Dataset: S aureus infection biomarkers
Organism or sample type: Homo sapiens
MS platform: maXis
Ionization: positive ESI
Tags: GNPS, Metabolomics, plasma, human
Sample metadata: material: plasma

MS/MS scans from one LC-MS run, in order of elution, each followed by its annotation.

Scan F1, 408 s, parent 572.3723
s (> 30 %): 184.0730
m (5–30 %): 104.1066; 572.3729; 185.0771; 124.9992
LPC 22:4, C30H54NO7P, [M+H]+; lysophosphatidylcholine by its class-specific fragments.
Peak assignments: m/z 572.3729 C30H55NO7P+ precursor; m/z 124.9992 C2H6O4P+; m/z 104.1066 C5H14NO+

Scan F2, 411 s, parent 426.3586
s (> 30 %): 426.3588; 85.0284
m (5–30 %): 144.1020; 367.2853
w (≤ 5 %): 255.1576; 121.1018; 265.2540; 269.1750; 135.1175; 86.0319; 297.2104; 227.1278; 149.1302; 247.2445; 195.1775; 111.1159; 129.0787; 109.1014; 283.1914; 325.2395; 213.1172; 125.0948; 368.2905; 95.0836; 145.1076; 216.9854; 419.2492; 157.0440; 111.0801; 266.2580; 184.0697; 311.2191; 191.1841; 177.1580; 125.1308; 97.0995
[M+H]+ of CAR 18:1, C25H47NO4 (rule-based lipid annotation).
Peak assignments: m/z 426.3588 C25H48NO4+ precursor; m/z 367.2853 C22H39O4+; m/z 325.2395 C19H33O4+; m/z 283.1914 C16H27O4+; m/z 269.1750 C15H25O4+; m/z 265.2540 C18H33O+; m/z 255.1576 C14H23O4+; m/z 227.1278 C12H19O4+; m/z 149.1302 C11H17+; m/z 144.1020 C7H14NO2+; m/z 135.1175 C10H15+; m/z 125.0948 C8H13O+; m/z 121.1018 C9H13+; m/z 111.1159 C8H15+; m/z 109.1014 C8H13+; m/z 95.0836 C7H11+; m/z 85.0284 C4H5O2+

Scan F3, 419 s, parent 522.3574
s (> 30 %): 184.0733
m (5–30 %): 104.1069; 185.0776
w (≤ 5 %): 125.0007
[M+H]+ of LPC 18:1, C26H52NO7P (rule-based lipid annotation).
Peak assignments: m/z 104.1069 C5H14NO+

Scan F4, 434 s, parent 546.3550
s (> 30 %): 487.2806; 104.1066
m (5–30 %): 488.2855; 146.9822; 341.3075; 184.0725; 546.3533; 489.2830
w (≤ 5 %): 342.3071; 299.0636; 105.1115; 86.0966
LPC 18:0, C26H54NO7P, [M+Na]+ (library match). (lysophosphatidylcholine).
Peak assignments: m/z 546.3533 C26H54NNaO7P+ precursor; m/z 487.2806 C23H45NaO7P+; m/z 104.1066 C5H14NO+; m/z 86.0966 C5H12N+

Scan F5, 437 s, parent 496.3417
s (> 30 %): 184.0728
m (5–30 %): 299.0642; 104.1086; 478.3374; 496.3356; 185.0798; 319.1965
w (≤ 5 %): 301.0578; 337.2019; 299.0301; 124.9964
The ion is C24H51NO7P+. Likely class: Glycerophospholipids.
Peak assignments: m/z 496.3356 C24H51NO7P+ precursor; m/z 185.0798 C9H13O4+; m/z 184.0728 C5H15NO4P+

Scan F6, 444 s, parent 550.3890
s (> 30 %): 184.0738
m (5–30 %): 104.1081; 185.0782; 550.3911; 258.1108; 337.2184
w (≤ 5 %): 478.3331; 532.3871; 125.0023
Fragments are those of a lysophosphatidylcholine. Mass fits LPC 20:1, C28H56NO7P, as [M+H]+.
Peak assignments: m/z 550.3911 C28H57NO7P+ precursor; m/z 478.3331 C24H49NO6P+; m/z 104.1081 C5H14NO+

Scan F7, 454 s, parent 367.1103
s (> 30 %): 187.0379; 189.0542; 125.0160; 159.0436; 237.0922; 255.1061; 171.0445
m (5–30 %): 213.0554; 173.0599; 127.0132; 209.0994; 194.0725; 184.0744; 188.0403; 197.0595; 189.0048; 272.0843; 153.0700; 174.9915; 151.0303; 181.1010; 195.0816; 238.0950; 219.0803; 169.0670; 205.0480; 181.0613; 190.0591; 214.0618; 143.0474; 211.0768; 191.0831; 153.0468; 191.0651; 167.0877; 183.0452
[M+H]+ of C22H19ClO3. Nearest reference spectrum Atovaquone, O=C1C(=O)c2ccccc2C(O)=C1C1CCC(c2ccc(Cl)cc2)CC1; the fit is partial, so an isomer is as likely. Alternative with the same formula: O=C1C(O)=C(C2CCC(c3ccc(Cl)cc3)CC2)C(=O)c2ccccc21. Compound class: Benzenoids > Naphthalenes.
Peak assignments: m/z 237.0922 C16H13O2+; m/z 219.0803 C16H11O+; m/z 213.0554 C13H9O3+; m/z 211.0768 C14H11O2+; m/z 197.0595 C13H9O2+; m/z 189.0542 C11H9O3+; m/z 187.0379 C11H7O3+; m/z 183.0452 C12H7O2+; m/z 173.0599 C11H9O2+; m/z 171.0445 C11H7O2+; m/z 159.0436 C10H7O2+; m/z 153.0700 C12H9+; m/z 151.0303 C9H8Cl+; m/z 143.0474 C10H7O+; m/z 125.0160 C7H6Cl+

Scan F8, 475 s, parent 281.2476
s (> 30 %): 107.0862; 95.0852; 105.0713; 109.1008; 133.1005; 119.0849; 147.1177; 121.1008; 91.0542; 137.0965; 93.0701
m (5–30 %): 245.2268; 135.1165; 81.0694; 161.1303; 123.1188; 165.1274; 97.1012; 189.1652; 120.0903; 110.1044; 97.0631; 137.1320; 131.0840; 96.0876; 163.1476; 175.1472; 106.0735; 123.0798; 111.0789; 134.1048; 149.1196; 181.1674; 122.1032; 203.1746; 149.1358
The ion is C18H33O2+. Likely class: Fatty Acyls.
Peak assignments: m/z 245.2268 C18H29+; m/z 165.1274 C11H17O+; m/z 163.1476 C12H19+; m/z 147.1177 C11H15+; m/z 137.1320 C10H17+; m/z 137.0965 C9H13O+; m/z 135.1165 C10H15+; m/z 133.1005 C10H13+; m/z 131.0840 C10H11+; m/z 123.0798 C8H11O+; m/z 121.1008 C9H13+; m/z 119.0849 C9H11+; m/z 111.0789 C7H11O+; m/z 109.1008 C8H13+; m/z 107.0862 C8H11+; m/z 105.0713 C8H9+; m/z 97.1012 C7H13+; m/z 97.0631 C6H9O+; m/z 95.0852 C7H11+; m/z 93.0701 C7H9+; m/z 91.0542 C7H7+; m/z 81.0694 C6H9+
